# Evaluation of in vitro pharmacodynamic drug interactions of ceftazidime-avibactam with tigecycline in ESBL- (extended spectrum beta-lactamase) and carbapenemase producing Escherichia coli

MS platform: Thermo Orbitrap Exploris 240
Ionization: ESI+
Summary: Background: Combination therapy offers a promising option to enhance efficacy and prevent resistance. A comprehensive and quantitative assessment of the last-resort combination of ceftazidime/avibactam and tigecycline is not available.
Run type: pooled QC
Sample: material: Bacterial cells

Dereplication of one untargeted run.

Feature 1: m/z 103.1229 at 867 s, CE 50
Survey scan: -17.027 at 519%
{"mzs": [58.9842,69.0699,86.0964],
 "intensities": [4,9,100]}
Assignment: Likely formula C5H14N2 ([M+H]+, ion C5H15N2+). Likely class: Organonitrogen compounds.
Ranked candidates for C5H14N2 [M+H]+: Cadaverine, NCCCCCN (0.37) | Dimethylaminopropylamine, CN(C)CCCN (0.09) | N-Isopropylethylenediamine, CC(C)NCCN (0.06) | other (0.48)
Peak formulas, by exact mass: 86.0964 = C5H12N+ loss of NH3

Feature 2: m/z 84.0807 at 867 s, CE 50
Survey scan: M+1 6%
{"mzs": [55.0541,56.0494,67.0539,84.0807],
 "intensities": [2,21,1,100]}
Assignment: Composition C5H10N+; not identified further. May be an in-source fragment.
Peak formulas, by exact mass: 55.0541 = C4H7+ loss of CH3N | 56.0494 = C3H6N+ loss of C2H4 | 67.0539 = C5H7+ loss of NH3 | 84.0807 = C5H10N+ (precursor)

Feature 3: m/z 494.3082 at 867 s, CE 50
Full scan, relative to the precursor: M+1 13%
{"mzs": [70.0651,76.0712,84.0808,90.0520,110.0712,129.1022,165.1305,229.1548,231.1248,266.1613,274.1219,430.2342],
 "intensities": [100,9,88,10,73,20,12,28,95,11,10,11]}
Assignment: Likely formula C23H39N7O5 ([M+H]+, ion C23H40N7O5+). Likely class: Polypeptides.
Ranked candidates for C23H39N7O5 [M+H]+: CCC(C)C(NC(=O)C1CCCN1C(=O)C(Cc1cnc[nH]1)NC(=O)C(N)CCCCN)C(=O)O (in silico) (0.06) | CC(C)CC(NC(=O)C1CCCN1C(=O)C(Cc1cnc[nH]1)NC(=O)C(N)CCCCN)C(=O)O (in silico) (0.06) | other (0.88)
Peak formulas, by exact mass: 70.0651 = C4H8N+ | 84.0808 = C5H10N+ | 110.0712 = C5H8N3+ | 129.1022 = C6H13N2O+ | 229.1548 = C11H21N2O3+ | 231.1248 = C12H15N4O+ | 266.1613 = C12H20N5O2+

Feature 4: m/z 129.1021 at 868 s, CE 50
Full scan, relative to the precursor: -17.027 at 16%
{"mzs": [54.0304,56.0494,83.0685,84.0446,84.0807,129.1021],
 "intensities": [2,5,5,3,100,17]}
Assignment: Composition C6H13N2O+; not identified further. May be an in-source fragment.
Peak formulas, by exact mass: 56.0494 = C3H6N+ loss of C3H7NO | 84.0807 = C5H10N+ loss of CH3NO | 129.1021 = C6H13N2O+ (precursor)

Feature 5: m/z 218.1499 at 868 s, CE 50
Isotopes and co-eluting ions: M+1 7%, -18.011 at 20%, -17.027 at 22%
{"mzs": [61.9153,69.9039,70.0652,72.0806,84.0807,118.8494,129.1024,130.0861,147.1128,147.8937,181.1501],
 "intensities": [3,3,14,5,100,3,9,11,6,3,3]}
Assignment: Composition C9H20N3O3+; not identified further.
Peak formulas, by exact mass: 70.0652 = C4H8N+ | 72.0806 = C4H10N+ | 84.0807 = C5H10N+ | 129.1024 = C6H13N2O+ loss of C3H7NO2 | 130.0861 = C6H12NO2+ loss of C3H8N2O | 147.1128 = C6H15N2O2+ loss of C3H5NO

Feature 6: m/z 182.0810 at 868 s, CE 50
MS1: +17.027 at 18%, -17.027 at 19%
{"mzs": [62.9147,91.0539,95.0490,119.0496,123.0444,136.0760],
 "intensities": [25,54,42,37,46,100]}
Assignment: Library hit: Tyrosine; C9H11NO3; [M+H]+; NC(Cc1ccc(O)cc1)C(=O)O.
Peak formulas, by exact mass: 91.0539 = C7H7+ benzyl/tropylium | 95.0490 = C6H7O+ from *c1ccc(O)cc1 | 119.0496 = C8H7O+ loss of CH5NO2 | 123.0444 = C7H7O2+ loss of C2H5NO | 136.0760 = C8H10NO+ tyrosine immonium

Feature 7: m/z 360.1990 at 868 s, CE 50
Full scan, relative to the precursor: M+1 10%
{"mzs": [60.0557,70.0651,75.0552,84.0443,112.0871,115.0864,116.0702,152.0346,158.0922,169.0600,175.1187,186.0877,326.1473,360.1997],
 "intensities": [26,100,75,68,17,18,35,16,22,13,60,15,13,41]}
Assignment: Likely formula C13H25N7O5 ([M+H]+, ion C13H26N7O5+).
Ranked candidates for C13H25N7O5 [M+H]+: Gly-Gln-Arg, NCC(=O)NC(CCC(N)=O)C(=O)NC(CCCN=C(N)N)C(=O)O (0.46) | other (0.54)
Peak formulas, by exact mass: 70.0651 = C4H8N+ | 75.0552 = C2H7N2O+ | 84.0443 = C4H6NO+ | 112.0871 = C5H10N3+ | 115.0864 = C5H11N2O+ | 116.0702 = C5H10NO2+ | 152.0346 = C7H6NO3+ | 158.0922 = C6H12N3O2+ | 169.0600 = C7H9N2O3+ | 175.1187 = C6H15N4O2+ | 186.0877 = C7H12N3O3+ | 360.1997 = C13H26N7O5+ (precursor)

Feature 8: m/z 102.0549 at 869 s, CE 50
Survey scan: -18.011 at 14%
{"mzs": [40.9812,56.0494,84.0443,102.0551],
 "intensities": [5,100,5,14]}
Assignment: Composition C4H8NO2+; not identified further. May be an in-source fragment.
Peak formulas, by exact mass: 56.0494 = C3H6N+ loss of CH2O2 | 84.0443 = C4H6NO+ loss of H2O | 102.0551 = C4H8NO2+ (precursor)

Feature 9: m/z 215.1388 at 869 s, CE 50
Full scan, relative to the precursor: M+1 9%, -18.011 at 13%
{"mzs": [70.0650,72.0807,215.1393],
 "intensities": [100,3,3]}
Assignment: Composition C10H19N2O3+; not identified further. May be an in-source fragment.
Peak formulas, by exact mass: 70.0650 = C4H8N+ | 215.1393 = C10H19N2O3+ (precursor)

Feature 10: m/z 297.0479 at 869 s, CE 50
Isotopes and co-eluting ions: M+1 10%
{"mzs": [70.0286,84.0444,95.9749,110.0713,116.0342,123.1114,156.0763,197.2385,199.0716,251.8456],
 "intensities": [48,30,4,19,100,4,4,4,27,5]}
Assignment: Best ion formula, uncertain: C8H14N2O8P+.
Ranked candidates for C8H13N2O8P [M+H]+: O=C1CCC(C(=O)NC(COP(=O)(O)O)C(=O)O)N1 (in silico) (0.16) | other (0.84)
Peak formulas, by exact mass: 70.0286 = C3H4NO+ | 84.0444 = C4H6NO+ | 116.0342 = C4H6NO3+ | 199.0716 = C8H11N2O4+ loss of H3PO4

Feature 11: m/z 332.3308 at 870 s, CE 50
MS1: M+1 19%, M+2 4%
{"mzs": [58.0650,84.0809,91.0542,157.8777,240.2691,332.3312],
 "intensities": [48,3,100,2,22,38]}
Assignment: Composition C23H42N+; not identified further.
Peak formulas, by exact mass: 58.0650 = C3H8N+ | 91.0542 = C7H7+ | 240.2691 = C16H34N+ loss of C7H8 | 332.3312 = C23H42N+ (precursor)

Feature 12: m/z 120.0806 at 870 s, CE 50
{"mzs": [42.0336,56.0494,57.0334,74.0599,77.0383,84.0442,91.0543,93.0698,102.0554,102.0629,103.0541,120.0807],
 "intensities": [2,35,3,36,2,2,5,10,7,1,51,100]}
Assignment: Composition C8H10N+; not identified further. May be an in-source fragment.
Peak formulas, by exact mass: 42.0336 = C2H4N+ loss of C6H6 | 56.0494 = C3H6N+ loss of C5H4 | 77.0383 = C6H5+ loss of C2H5N | 91.0543 = C7H7+ loss of CH3N | 93.0698 = C7H9+ loss of HCN | 103.0541 = C8H7+ loss of NH3 | 120.0807 = C8H10N+ (precursor)

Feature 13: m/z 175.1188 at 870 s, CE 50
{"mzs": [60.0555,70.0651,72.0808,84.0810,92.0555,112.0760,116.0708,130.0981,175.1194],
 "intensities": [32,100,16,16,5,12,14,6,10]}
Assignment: Putatively Arginine (C6H14N4O2, [M+H]+): N=C(N)NCCCC(N)C(=O)O Possibly an in-source product of 7.
Peak formulas, by exact mass: 70.0651 = C4H8N+ | 72.0808 = C4H10N+ | 116.0708 = C5H10NO2+ from *CCCC(N)C(=O)O | 130.0981 = C5H12N3O+ loss of CH3NO | 175.1194 = C6H15N4O2+ (precursor)

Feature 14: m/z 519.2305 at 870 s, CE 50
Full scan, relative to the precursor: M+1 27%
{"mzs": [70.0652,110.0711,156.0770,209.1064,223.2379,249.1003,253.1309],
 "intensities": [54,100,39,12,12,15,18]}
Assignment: Composition C22H31N8O7+; not identified further. Likely class: Carboxylic acids and derivatives.
Peak formulas, by exact mass: 70.0652 = C4H8N+ | 110.0711 = C5H8N3+ | 156.0770 = C6H10N3O2+ | 209.1064 = C14H13N2+ | 253.1309 = C13H19NO4+•

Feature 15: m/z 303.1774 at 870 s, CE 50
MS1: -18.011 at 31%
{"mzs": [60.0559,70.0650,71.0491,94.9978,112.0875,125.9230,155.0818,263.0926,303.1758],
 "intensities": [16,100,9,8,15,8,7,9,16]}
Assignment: Composition C11H23N6O4+; not identified further.
Peak formulas, by exact mass: 70.0650 = C4H8N+ | 71.0491 = C4H7O+ | 112.0875 = C5H10N3+ | 155.0818 = C7H11N2O2+ | 303.1758 = C11H23N6O4+ (precursor)

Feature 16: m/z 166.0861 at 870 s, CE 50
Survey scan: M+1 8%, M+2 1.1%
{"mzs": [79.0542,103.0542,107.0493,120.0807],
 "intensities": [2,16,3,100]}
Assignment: Putatively Phenylalanine (C9H11NO2, [M+H]+): c1cccc(CC(N)C(=O)O)c1 Regioisomers cannot be ruled out by MS2.
Peak formulas, by exact mass: 79.0542 = C6H7+ loss of C3H5NO2 | 103.0542 = C8H7+ loss of CH5NO2 | 107.0493 = C7H7O+ loss of C2H5NO | 120.0807 = C8H10N+ loss of CH2O2

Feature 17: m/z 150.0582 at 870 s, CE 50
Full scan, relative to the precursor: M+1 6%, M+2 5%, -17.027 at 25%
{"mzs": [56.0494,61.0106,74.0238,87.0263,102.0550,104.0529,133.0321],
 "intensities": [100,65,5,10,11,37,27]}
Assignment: [M+H]+ of Methionine (C5H11NO2S); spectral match. CSCCC(N)C(=O)O Isomers are not excluded.
Peak formulas, by exact mass: 56.0494 = C3H6N+ loss of C2H6O2S | 61.0106 = C2H5S+ loss of C3H7NO2 | 74.0238 = C2H4NO2+ loss of C3H8S | 87.0263 = C4H7S+ loss of CH5NO2 | 102.0550 = C4H8NO2+ loss of CH4S | 104.0529 = C4H10NS+ loss of CH2O2 | 133.0321 = C5H9O2S+ loss of NH3

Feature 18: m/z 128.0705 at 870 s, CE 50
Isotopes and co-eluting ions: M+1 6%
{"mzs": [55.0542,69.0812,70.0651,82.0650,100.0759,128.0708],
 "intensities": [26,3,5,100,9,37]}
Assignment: Composition C6H10NO2+; not identified further.
Ranked candidates: O=C(O)C1=NCCCC1 as [M+H]+ (0.31) | Isoguvacine, O=C(O)C1=CCNCC1 as [M+H]+ (0.07) | O=C(O)C1CCC(O)CN1 as [M+H-H2O]+ (0.04) | 4-Methylene-proline, C=C1CNC(C(=O)O)C1 as [M+H]+ (0.04) | other (0.54)
Peak formulas, by exact mass: 55.0542 = C4H7+ loss of C2H3NO2 | 70.0651 = C4H8N+ loss of C2H2O2 | 82.0650 = C5H8N+ loss of CH2O2 | 100.0759 = C5H10NO+ loss of CO | 128.0708 = C6H10NO2+ (precursor)

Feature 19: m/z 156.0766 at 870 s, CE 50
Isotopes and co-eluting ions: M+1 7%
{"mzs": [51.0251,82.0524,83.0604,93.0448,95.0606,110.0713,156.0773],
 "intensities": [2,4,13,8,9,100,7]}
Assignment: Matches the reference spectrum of histidine. Formula C6H9N3O2, ion [M+H]+, structure NC(Cc1cnc[nH]1)C(=O)O. Possibly an in-source product of 14.
Peak formulas, by exact mass: 83.0604 = C4H7N2+ from *Cc1cnc[nH]1 | 93.0448 = C5H5N2+ loss of CH5NO2 | 95.0606 = C5H7N2+ loss of CH3NO2 | 110.0713 = C5H8N3+ histidine immonium | 156.0773 = C6H10N3O2+ (precursor)

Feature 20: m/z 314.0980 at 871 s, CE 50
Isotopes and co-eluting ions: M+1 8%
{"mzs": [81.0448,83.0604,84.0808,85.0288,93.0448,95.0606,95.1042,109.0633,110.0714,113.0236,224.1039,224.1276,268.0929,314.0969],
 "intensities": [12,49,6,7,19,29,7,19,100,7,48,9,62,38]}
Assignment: Likely formula C12H15N3O7 ([M+H]+, ion C12H16N3O7+). Likely class: Carboxylic acids and derivatives.
Peak formulas, by exact mass: 81.0448 = C4H5N2+ | 83.0604 = C4H7N2+ | 84.0808 = C5H10N+ | 85.0288 = C4H5O2+ | 93.0448 = C5H5N2+ | 95.0606 = C5H7N2+ | 109.0633 = C5H7N3+• | 110.0714 = C5H8N3+ | 113.0236 = C5H5O3+ | 268.0929 = C11H14N3O5+ loss of CH2O2 | 314.0969 = C12H16N3O7+ (precursor)

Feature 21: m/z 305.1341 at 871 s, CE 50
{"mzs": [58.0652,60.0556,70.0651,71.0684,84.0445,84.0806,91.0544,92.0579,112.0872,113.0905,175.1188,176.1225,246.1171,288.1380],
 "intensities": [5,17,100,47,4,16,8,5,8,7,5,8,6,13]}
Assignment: Composition C12H21N2O7+; not identified further. Another ion of the same compound would help confirm this.
Peak formulas, by exact mass: 58.0652 = C3H8N+ | 70.0651 = C4H8N+ | 84.0445 = C4H6NO+ | 84.0806 = C5H10N+ | 91.0544 = C7H7+

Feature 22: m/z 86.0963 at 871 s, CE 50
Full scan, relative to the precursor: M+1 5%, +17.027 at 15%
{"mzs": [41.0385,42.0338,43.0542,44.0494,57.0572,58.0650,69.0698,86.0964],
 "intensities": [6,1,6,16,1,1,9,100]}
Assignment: Composition C5H12N+; not identified further.
Peak formulas, by exact mass: 41.0385 = C3H5+ loss of C2H7N | 42.0338 = C2H4N+ loss of C3H8 | 43.0542 = C3H7+ loss of C2H5N | 44.0494 = C2H6N+ loss of C3H6 | 58.0650 = C3H8N+ loss of C2H4 | 69.0698 = C5H9+ loss of NH3 | 86.0964 = C5H12N+ (precursor)

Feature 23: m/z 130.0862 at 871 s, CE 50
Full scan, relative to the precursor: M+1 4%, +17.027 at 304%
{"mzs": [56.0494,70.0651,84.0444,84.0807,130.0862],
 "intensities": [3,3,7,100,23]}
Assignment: Composition C6H12NO2+; not identified further. Likely class: Carboxylic acids and derivatives. May be an in-source fragment.
Peak formulas, by exact mass: 84.0444 = C4H6NO+ loss of C2H6O | 84.0807 = C5H10N+ loss of CH2O2 | 130.0862 = C6H12NO2+ (precursor)

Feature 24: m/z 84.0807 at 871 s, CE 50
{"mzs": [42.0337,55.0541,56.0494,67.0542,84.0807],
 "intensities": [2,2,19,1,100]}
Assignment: Composition C5H10N+; not identified further.
Peak formulas, by exact mass: 42.0337 = C2H4N+ loss of C3H6 | 55.0541 = C4H7+ loss of CH3N | 56.0494 = C3H6N+ loss of C2H4 | 67.0542 = C5H7+ loss of NH3 | 84.0807 = C5H10N+ (precursor)

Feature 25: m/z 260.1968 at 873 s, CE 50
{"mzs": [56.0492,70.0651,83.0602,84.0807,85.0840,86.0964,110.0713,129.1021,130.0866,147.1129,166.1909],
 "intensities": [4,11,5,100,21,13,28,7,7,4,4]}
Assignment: Composition C12H26N3O3+; not identified further. May be an in-source fragment.
Peak formulas, by exact mass: 56.0492 = C3H6N+ | 70.0651 = C4H8N+ | 83.0602 = C4H7N2+ | 84.0807 = C5H10N+ | 86.0964 = C5H12N+ | 110.0713 = C5H8N3+ | 129.1021 = C6H13N2O+ | 130.0866 = C6H12NO2+ | 147.1129 = C6H15N2O2+

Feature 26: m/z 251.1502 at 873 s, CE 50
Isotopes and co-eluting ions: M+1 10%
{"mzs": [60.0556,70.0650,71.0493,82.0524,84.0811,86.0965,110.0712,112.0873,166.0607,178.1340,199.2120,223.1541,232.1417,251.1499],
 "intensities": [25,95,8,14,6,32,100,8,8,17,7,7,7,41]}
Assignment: Composition C12H19N4O2+; not identified further.
Peak formulas, by exact mass: 70.0650 = C4H8N+ | 71.0493 = C4H7O+ | 84.0811 = C5H10N+ | 86.0965 = C5H12N+ | 110.0712 = C5H8N3+ | 112.0873 = C5H10N3+ | 166.0607 = C7H8N3O2+ loss of C5H11N | 178.1340 = C10H16N3+ loss of C2H3NO2 | 251.1499 = C12H19N4O2+ (precursor)

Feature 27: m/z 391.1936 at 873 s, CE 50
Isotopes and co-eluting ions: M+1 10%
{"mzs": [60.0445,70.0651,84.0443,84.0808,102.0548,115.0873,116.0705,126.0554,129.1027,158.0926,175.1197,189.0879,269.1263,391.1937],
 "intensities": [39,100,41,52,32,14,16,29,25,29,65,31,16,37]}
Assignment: Likely formula C14H26N6O7 ([M+H]+, ion C14H27N6O7+).
Ranked candidates for C14H26N6O7 [M+H]+: Ser-Glu-Arg, NC(N)=NCCCC(NC(=O)C(CCC(=O)O)NC(=O)C(N)CO)C(=O)O (0.48) | Glu-Ser-Arg, NC(N)=NCCCC(NC(=O)C(CO)NC(=O)C(N)CCC(=O)O)C(=O)O (0.04) | other (0.48)
Peak formulas, by exact mass: 60.0445 = C2H6NO+ | 70.0651 = C4H8N+ | 84.0443 = C4H6NO+ | 84.0808 = C5H10N+ | 102.0548 = C4H8NO2+ | 115.0873 = C5H11N2O+ | 116.0705 = C5H10NO2+ | 126.0554 = C6H8NO2+ | 129.1027 = C6H13N2O+ | 158.0926 = C6H12N3O2+ | 175.1197 = C6H15N4O2+ | 189.0879 = C8H9N6+ | 391.1937 = C14H27N6O7+ (precursor)

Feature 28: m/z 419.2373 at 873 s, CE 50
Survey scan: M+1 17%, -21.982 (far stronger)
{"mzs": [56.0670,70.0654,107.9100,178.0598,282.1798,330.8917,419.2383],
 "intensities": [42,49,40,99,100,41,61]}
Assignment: Likely formula C18H32N6O4 ([M+Na]+, ion C18H32N6NaO4+).
Peak formulas, by exact mass: 70.0654 = C4H8N+ | 419.2383 = C18H32N6NaO4+ (precursor)

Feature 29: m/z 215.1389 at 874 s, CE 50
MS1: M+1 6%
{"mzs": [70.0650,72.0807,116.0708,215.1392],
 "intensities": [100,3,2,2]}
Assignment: Composition C10H19N2O3+; not identified further. May be an in-source fragment.
Peak formulas, by exact mass: 70.0650 = C4H8N+ | 215.1392 = C10H19N2O3+ (precursor)

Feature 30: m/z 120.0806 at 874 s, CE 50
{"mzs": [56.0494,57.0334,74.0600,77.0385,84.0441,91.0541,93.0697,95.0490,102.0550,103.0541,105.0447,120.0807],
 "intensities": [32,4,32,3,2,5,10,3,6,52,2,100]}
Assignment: Composition C8H10N+; not identified further. May be an in-source fragment.
Peak formulas, by exact mass: 56.0494 = C3H6N+ loss of C5H4 | 77.0385 = C6H5+ loss of C2H5N | 91.0541 = C7H7+ loss of CH3N | 93.0697 = C7H9+ loss of HCN | 103.0541 = C8H7+ loss of NH3 | 120.0807 = C8H10N+ (precursor)

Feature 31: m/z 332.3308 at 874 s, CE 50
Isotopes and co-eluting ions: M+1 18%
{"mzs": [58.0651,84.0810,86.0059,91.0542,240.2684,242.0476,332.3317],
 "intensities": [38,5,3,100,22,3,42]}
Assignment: Composition C23H42N+; not identified further. Likely class: Benzene and substituted derivatives.
Peak formulas, by exact mass: 58.0651 = C3H8N+ | 84.0810 = C5H10N+ | 91.0542 = C7H7+ | 240.2684 = C16H34N+ loss of C7H8 | 332.3317 = C23H42N+ (precursor)

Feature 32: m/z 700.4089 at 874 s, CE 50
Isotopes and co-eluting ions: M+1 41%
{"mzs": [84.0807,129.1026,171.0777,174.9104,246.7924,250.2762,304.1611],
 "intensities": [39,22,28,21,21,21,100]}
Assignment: Unassigned.

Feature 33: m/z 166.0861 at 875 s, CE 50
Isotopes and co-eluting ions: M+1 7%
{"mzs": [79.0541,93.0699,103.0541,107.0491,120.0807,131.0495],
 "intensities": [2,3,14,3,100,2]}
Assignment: Neutral formula C9H11NO2 ([M+H]+); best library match Phenylalanine, SMILES NC(Cc1ccccc1)C(=O)O. No standard was run, so an isomer is possible.
Peak formulas, by exact mass: 79.0541 = C6H7+ loss of C3H5NO2 | 93.0699 = C7H9+ loss of C2H3NO2 | 103.0541 = C8H7+ loss of CH5NO2 | 107.0491 = C7H7O+ loss of C2H5NO | 120.0807 = C8H10N+ loss of CH2O2 | 131.0495 = C9H7O+ loss of H2O + NH3
